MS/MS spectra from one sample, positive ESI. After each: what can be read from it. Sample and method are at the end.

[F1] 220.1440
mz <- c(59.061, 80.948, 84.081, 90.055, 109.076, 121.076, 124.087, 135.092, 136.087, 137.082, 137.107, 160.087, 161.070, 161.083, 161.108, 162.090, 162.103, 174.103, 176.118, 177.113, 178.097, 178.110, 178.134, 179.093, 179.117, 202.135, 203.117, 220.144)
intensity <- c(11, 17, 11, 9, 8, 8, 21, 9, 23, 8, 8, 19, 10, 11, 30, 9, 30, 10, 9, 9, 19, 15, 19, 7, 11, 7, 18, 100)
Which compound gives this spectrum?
Tentative composition C12H18N3O+. Eluted at 704 s.
Peaks: 220.144 C12H18N3O+ precursor; 203.117 C12H15N2O+ loss of NH3; 179.117 C10H15N2O+ loss of C2H3N; 178.134 C10H16N3+ loss of C2H2O; 178.110 C10H14N2O+•; 178.097 C9H12N3O+ loss of C3H6; 176.118 C10H14N3+ loss of C2H4O; 174.103 C10H12N3+ loss of C2H6O; 162.103 C9H12N3+ loss of C3H6O; 162.090 C10H12NO+ loss of C2H6N2; 161.108 C10H13N2+ loss of C2H5NO; 161.083 C10H11NO+•; 161.070 C9H9N2O+ loss of C3H9N; 160.087 C9H10N3+ loss of C3H8O; 137.107 C8H13N2+ loss of C4H5NO; 136.087 C7H10N3+ loss of C5H8O; 135.092 C8H11N2+ loss of C4H7NO; 124.087 C6H10N3+ loss of C6H8O; 121.076 C7H9N2+ loss of C5H9NO; 109.076 C6H9N2+ loss of C6H9NO; 84.081 C5H10N+ loss of C7H8N2O; 59.061 C2H7N2+ loss of C10H11NO

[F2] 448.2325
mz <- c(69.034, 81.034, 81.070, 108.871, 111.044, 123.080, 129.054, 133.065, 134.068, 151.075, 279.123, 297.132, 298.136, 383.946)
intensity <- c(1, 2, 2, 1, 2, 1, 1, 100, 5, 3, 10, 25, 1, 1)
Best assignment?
Ion formula C24H34NO7+; adduct and structure open. Class: Benzene and substituted derivatives. Eluted at 314 s.
Peaks: 297.132 C15H21O6+ loss of C9H13NO; 279.123 C15H19O5+ loss of C9H15NO2; 133.065 C9H9O+

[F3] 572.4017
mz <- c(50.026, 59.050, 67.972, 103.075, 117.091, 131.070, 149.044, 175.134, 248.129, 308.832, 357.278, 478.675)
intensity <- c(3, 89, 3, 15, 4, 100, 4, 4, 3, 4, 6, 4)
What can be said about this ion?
Likely formula C27H54O11 ([M+NH4]+, ion C27H58NO11+). Eluted at 294 s.
Peaks: 131.070 C6H11O3+; 117.091 C6H13O2+; 103.075 C5H11O2+; 59.050 C3H7O+
Ranked candidates for C27H54O11 [M+NH4]+: CC(O)COC(C)COC(C)COC(C)COC(C)COC(C)COC(C)COC(C)COC(C)C(=O)O (in silico): 0.10; CC(O)COC(C)COC(C)COC(C)C(=O)OC(C)COC(C)COC(C)COC(C)COC(C)CO: 0.08; CC(O)COC(C)COC(C)COC(C)COC(C)COC(C)COC(C)COC(C)COCCC(=O)O: 0.07; not listed: 0.75

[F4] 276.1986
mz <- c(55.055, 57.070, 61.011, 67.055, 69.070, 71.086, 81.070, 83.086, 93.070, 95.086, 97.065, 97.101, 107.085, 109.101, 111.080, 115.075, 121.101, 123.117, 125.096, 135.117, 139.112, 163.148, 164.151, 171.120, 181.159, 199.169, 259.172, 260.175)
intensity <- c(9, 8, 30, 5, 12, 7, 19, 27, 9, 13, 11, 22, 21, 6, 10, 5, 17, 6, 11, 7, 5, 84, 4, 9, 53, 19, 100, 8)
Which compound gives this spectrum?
Level 4: C14H29NO2S | [M+H]+. Eluted at 287 s.
Peaks: 259.172 C14H27O2S+ loss of NH3; 199.169 C12H23O2+ loss of C2H7NS; 181.159 C12H21O+ loss of C2H9NOS; 171.120 C10H19S+ loss of C4H11NO2; 163.148 C12H19+ loss of C2H11NO2S; 139.112 C9H15O+ loss of C5H15NOS; 135.117 C10H15+ loss of C4H15NO2S; 125.096 C8H13O+ loss of C6H17NOS; 123.117 C9H15+ loss of C5H15NO2S; 121.101 C9H13+ loss of C5H17NO2S; 115.075 C6H11O2+ loss of C8H19NS; 111.080 C7H11O+ loss of C7H19NOS; 109.101 C8H13+ loss of C6H17NO2S; 107.085 C8H11+ loss of C6H19NO2S; 97.101 C7H13+ loss of C7H17NO2S; 97.065 C6H9O+ loss of C8H21NOS; 95.086 C7H11+ loss of C7H19NO2S; 93.070 C7H9+ loss of C7H21NO2S; 83.086 C6H11+ loss of C8H19NO2S; 81.070 C6H9+ loss of C8H21NO2S; 71.086 C5H11+; 69.070 C5H9+; 67.055 C5H7+; 61.011 C2H5S+; 57.070 C4H9+; 55.055 C4H7+

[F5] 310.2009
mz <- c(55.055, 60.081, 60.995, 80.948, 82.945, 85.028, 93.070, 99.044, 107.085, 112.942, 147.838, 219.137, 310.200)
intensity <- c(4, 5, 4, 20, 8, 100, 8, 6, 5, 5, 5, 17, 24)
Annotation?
Ion formula C17H28NO4+; adduct and structure open. Class: Fatty Acyls. Eluted at 321 s.
Peaks: 310.200 C17H28NO4+ precursor; 219.137 C14H19O2+ loss of C3H9NO2; 107.085 C8H11+; 99.044 C5H7O2+; 93.070 C7H9+; 85.028 C4H5O2+; 60.081 C3H10N+

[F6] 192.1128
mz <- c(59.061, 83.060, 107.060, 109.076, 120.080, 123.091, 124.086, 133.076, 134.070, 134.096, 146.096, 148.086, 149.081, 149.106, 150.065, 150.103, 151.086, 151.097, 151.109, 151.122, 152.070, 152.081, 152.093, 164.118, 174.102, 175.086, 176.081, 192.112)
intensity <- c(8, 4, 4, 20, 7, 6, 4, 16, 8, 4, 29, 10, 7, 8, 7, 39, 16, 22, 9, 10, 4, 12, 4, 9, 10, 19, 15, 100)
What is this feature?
Ion formula C10H14N3O+; adduct and structure open. Eluted at 704 s.
Peaks: 192.112 C10H14N3O+ precursor; 176.081 C9H10N3O+ loss of CH4; 175.086 C10H11N2O+ loss of NH3; 174.102 C10H12N3+ loss of H2O; 164.118 C9H14N3+ loss of CO; 152.081 C7H10N3O+ loss of C3H4; 151.109 C8H13N3+•; 151.086 C8H11N2O+ loss of C2H3N; 150.103 C8H12N3+ loss of C2H2O; 150.065 C7H8N3O+ loss of C3H6; 148.086 C8H10N3+ loss of C2H4O; 134.096 C9H12N+ loss of CH2N2O; 134.070 C7H8N3+ loss of C3H6O; 133.076 C8H9N2+ loss of C2H5NO; 124.086 C6H10N3+ loss of C4H4O; 123.091 C7H11N2+ loss of C3H3NO; 120.080 C8H10N+ loss of C2H4N2O; 109.076 C6H9N2+ loss of C4H5NO; 107.060 C6H7N2+ loss of C4H7NO; 83.060 C4H7N2+ loss of C6H7NO; 59.061 C2H7N2+ loss of C8H7NO

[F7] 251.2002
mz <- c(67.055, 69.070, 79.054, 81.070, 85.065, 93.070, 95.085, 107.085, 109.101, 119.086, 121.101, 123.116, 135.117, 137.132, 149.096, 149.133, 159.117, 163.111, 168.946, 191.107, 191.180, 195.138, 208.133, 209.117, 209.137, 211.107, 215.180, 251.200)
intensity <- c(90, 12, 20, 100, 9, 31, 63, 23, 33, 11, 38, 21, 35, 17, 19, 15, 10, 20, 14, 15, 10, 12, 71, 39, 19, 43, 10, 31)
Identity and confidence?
Ion formula C16H27O2+; adduct and structure open. Class: Fatty Acyls. Eluted at 286 s.
Peaks: 251.200 C16H27O2+ precursor; 215.180 C16H23+ loss of 2 H2O; 195.138 C12H19O2+ loss of C4H8; 191.180 C14H23+ loss of C2H4O2; 163.111 C11H15O+ loss of C5H12O; 149.133 C11H17+ loss of C5H10O2; 149.096 C10H13O+ loss of C6H14O; 137.132 C10H17+ loss of C6H10O2; 135.117 C10H15+ loss of C6H12O2; 123.116 C9H15+ loss of C7H12O2; 121.101 C9H13+ loss of C7H14O2; 119.086 C9H11+ loss of C7H16O2; 109.101 C8H13+ loss of C8H14O2; 107.085 C8H11+ loss of C8H16O2; 95.085 C7H11+ loss of C9H16O2; 93.070 C7H9+ loss of C9H18O2; 85.065 C5H9O+ loss of C11H18O; 81.070 C6H9+ loss of C10H18O2; 79.054 C6H7+ loss of C10H20O2; 69.070 C5H9+ loss of C11H18O2; 67.055 C5H7+ loss of C11H20O2

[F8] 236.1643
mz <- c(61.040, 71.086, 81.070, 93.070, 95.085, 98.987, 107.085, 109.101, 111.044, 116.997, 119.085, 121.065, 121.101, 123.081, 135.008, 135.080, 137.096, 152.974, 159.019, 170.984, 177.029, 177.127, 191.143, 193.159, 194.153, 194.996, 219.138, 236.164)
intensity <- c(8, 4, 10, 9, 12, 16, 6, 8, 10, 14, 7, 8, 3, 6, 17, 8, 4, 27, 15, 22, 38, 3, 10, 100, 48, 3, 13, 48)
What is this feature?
Ion formula C14H22NO2+; adduct and structure open. Eluted at 272 s.
Peaks: 236.164 C14H22NO2+ precursor; 219.138 C14H19O2+ loss of NH3; 194.153 C12H20NO+ loss of C2H2O; 193.159 C13H21O+ loss of HNCO; 191.143 C13H19O+ loss of CH3NO; 135.080 C9H11O+ loss of C5H11NO; 123.081 C8H11O+ loss of C6H11NO; 121.065 C8H9O+ loss of C6H13NO; 119.085 C9H11+ loss of C5H11NO2; 111.044 C6H7O2+ loss of C8H15N; 109.101 C8H13+ loss of C6H9NO2; 107.085 C8H11+ loss of C6H11NO2; 95.085 C7H11+ loss of C7H11NO2; 93.070 C7H9+ loss of C7H13NO2; 81.070 C6H9+ loss of C8H13NO2

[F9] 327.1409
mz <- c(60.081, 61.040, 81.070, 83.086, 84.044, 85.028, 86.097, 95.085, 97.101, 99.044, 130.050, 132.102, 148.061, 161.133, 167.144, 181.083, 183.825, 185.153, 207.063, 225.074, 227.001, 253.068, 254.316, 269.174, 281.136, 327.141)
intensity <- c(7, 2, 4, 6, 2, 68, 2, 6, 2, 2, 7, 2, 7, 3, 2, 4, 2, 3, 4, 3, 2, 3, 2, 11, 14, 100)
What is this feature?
Likely formula C14H24O7 ([M+Na]+, ion C14H24NaO7+). Eluted at 289 s.
Peaks: 327.141 C14H24NaO7+ precursor; 281.136 C13H22NaO5+ loss of CH2O2; 253.068 C10H14NaO6+ loss of C4H10O; 225.074 C9H14NaO5+ loss of C5H10O2; 207.063 C9H12NaO4+ loss of C5H12O3; 185.153 C11H21O2+ loss of C3H3NaO5; 181.083 C8H14NaO3+ loss of C6H10O4; 161.133 C12H17+ loss of C2H7NaO7; 95.085 C7H11+; 85.028 C4H5O2+; 83.086 C6H11+; 81.070 C6H9+
Ranked candidates for C14H24O7 [M+Na]+: 1,3-Dibutyl citrate, CCCCOC(=O)CC(O)(CC(=O)OCCCC)C(=O)O: 0.14; CC(C)COC(=O)CC(O)(CC(=O)OCC(C)C)C(=O)O: 0.04; not listed: 0.82

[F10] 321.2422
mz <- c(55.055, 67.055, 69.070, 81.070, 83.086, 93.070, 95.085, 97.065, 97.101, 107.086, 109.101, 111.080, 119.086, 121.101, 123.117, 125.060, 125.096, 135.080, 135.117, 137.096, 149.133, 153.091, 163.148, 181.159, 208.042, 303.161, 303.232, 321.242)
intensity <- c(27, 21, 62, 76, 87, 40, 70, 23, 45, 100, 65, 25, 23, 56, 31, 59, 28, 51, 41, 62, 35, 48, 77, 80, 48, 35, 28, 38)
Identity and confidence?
Ion formula C20H33O3+; adduct and structure open. Eluted at 277 s.
Peaks: 321.242 C20H33O3+ precursor; 303.232 C20H31O2+ loss of H2O; 181.159 C12H21O+ loss of C8H12O2; 163.148 C12H19+ loss of C8H14O3; 153.091 C9H13O2+ loss of C11H20O; 149.133 C11H17+ loss of C9H16O3; 137.096 C9H13O+ loss of C11H20O2; 135.117 C10H15+ loss of C10H18O3; 135.080 C9H11O+ loss of C11H22O2; 125.096 C8H13O+ loss of C12H20O2; 125.060 C7H9O2+ loss of C13H24O; 123.117 C9H15+ loss of C11H18O3; 121.101 C9H13+; 119.086 C9H11+; 111.080 C7H11O+; 109.101 C8H13+; 107.086 C8H11+; 97.101 C7H13+; 97.065 C6H9O+; 95.085 C7H11+; 93.070 C7H9+; 83.086 C6H11+; 81.070 C6H9+; 69.070 C5H9+; 67.055 C5H7+; 55.055 C4H7+
Ranked candidates for C20H32O3 [M+H]+: CCC(C)C=C(C)CC(C)CC(C)c1oc(=O)c(C)c(O)c1C: 0.12; not listed: 0.88

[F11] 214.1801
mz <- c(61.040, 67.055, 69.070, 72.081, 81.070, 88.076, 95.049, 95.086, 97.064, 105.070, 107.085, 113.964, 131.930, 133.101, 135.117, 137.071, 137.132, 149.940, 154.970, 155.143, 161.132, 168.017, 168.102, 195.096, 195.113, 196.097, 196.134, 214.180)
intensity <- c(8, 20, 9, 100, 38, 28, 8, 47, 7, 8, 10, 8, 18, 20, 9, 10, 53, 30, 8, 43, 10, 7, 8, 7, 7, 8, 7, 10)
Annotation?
Ion formula C12H24NO2+; adduct and structure open. Eluted at 287 s.
Peaks: 214.180 C12H24NO2+ precursor; 161.132 C12H17+ loss of 2 H2O + NH3; 155.143 C10H19O+ loss of C2H5NO; 137.132 C10H17+ loss of C2H7NO2; 135.117 C10H15+ loss of C2H9NO2; 133.101 C10H13+ loss of C2H11NO2; 107.085 C8H11+ loss of C4H13NO2; 105.070 C8H9+ loss of C4H15NO2; 97.064 C6H9O+ loss of C6H15NO; 95.086 C7H11+ loss of C5H13NO2; 95.049 C6H7O+ loss of C6H17NO; 81.070 C6H9+ loss of C6H15NO2; 69.070 C5H9+ loss of C7H15NO2; 67.055 C5H7+ loss of C7H17NO2

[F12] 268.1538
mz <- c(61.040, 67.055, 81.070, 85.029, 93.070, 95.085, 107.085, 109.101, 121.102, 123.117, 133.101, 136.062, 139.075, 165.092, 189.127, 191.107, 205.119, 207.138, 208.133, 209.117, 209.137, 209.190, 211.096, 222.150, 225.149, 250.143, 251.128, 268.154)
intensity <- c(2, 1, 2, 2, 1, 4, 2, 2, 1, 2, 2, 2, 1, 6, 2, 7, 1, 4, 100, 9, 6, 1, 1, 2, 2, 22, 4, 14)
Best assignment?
Tentative composition C14H22NO4+. Eluted at 286 s.
Peaks: 268.154 C14H22NO4+ precursor; 251.128 C14H19O4+ loss of NH3; 250.143 C14H20NO3+ loss of H2O; 209.117 C12H17O3+ loss of C2H5NO; 208.133 C12H18NO2+ loss of C2H4O2; 207.138 C13H19O2+ loss of CH3NO2; 191.107 C12H15O2+ loss of C2H7NO2; 165.092 C10H13O2+ loss of C4H9NO2

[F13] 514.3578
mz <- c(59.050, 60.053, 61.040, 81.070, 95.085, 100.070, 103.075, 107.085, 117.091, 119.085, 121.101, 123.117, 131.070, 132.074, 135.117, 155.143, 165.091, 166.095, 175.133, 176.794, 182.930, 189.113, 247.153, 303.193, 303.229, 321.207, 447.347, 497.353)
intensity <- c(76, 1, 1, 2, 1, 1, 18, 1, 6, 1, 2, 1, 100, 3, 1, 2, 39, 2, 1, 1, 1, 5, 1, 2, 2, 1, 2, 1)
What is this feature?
Likely formula C24H48O10 ([M+NH4]+, ion C24H52NO10+). Eluted at 276 s.
Peaks: 189.113 C9H17O4+; 165.091 C10H13O2+; 131.070 C6H11O3+; 117.091 C6H13O2+; 103.075 C5H11O2+; 59.050 C3H7O+
Ranked candidates for C24H48O10 [M+NH4]+: CC(O)COC(C)COC(C)COC(C)COC(C)COC(C)COC(C)COC(C)C(=O)O (in silico): 0.16; CC(O)COC(C)COC(C)COC(C)C(=O)OC(C)COC(C)COC(C)COC(C)CO: 0.08; CC(O)COC(C)COC(C)COC(C)COC(C)COC(C)COC(C)COCCC(=O)O: 0.04; not listed: 0.72

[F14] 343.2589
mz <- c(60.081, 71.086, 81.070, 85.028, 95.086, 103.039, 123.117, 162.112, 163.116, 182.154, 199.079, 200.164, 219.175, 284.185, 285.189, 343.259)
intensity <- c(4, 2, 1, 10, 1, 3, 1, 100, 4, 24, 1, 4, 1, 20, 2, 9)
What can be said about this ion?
Tentative composition C18H35N2O4+. Eluted at 262 s.
Peaks: 343.259 C18H35N2O4+ precursor; 284.185 C15H26NO4+ loss of C3H9N; 200.164 C11H22NO2+ loss of C7H13NO2; 182.154 C11H20NO+ loss of C7H15NO3; 162.112 C7H16NO3+ loss of C11H19NO; 85.028 C4H5O2+

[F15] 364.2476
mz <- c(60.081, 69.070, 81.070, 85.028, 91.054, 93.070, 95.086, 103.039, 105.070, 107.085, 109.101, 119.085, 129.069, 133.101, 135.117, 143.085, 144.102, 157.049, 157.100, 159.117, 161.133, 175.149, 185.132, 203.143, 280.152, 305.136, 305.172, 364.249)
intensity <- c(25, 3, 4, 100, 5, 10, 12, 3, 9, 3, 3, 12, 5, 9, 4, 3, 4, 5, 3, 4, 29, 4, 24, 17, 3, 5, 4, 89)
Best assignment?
Ion formula C21H34NO4+; adduct and structure open. Class: Fatty Acyls. Eluted at 281 s.
Peaks: 364.249 C21H34NO4+ precursor; 203.143 C14H19O+ loss of C7H15NO3; 185.132 C14H17+ loss of C7H17NO4; 161.133 C12H17+; 157.049 C7H9O4+; 144.102 C7H14NO2+; 135.117 C10H15+; 133.101 C10H13+; 129.069 C10H9+; 119.085 C9H11+; 105.070 C8H9+; 95.086 C7H11+; 93.070 C7H9+; 91.054 C7H7+; 85.028 C4H5O2+; 81.070 C6H9+; 60.081 C3H10N+

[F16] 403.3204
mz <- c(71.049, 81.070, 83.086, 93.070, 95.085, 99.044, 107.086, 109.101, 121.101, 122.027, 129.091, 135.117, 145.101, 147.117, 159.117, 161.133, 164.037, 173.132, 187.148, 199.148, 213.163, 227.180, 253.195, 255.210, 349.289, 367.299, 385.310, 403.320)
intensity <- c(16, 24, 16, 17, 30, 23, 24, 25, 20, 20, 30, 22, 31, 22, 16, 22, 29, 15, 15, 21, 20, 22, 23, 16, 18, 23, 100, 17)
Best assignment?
Ion formula C26H43O3+; adduct and structure open. Class: Steroids and steroid derivatives. Eluted at 268 s.
Peaks: 403.320 C26H43O3+ precursor; 385.310 C26H41O2+ loss of H2O; 367.299 C26H39O+ loss of 2 H2O; 349.289 C26H37+ loss of 3 H2O; 255.210 C19H27+ loss of C7H16O3; 227.180 C17H23+ loss of C9H20O3; 213.163 C16H21+ loss of C10H22O3; 199.148 C15H19+; 187.148 C14H19+; 173.132 C13H17+; 161.133 C12H17+; 159.117 C12H15+; 147.117 C11H15+; 145.101 C11H13+; 135.117 C10H15+; 129.091 C7H13O2+; 121.101 C9H13+; 109.101 C8H13+; 107.086 C8H11+; 99.044 C5H7O2+; 95.085 C7H11+; 93.070 C7H9+; 83.086 C6H11+; 81.070 C6H9+; 71.049 C4H7O+

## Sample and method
Sample origin: Homo sapiens
Mass spectrometer: Q Exactive
Preparation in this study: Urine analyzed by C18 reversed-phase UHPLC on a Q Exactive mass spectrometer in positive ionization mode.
Run details: material: urine; method: C18 RP-UHPLC positive mode, Q Exactive; clinical group: healthy
Study: SEED Grants - - Urine
Repository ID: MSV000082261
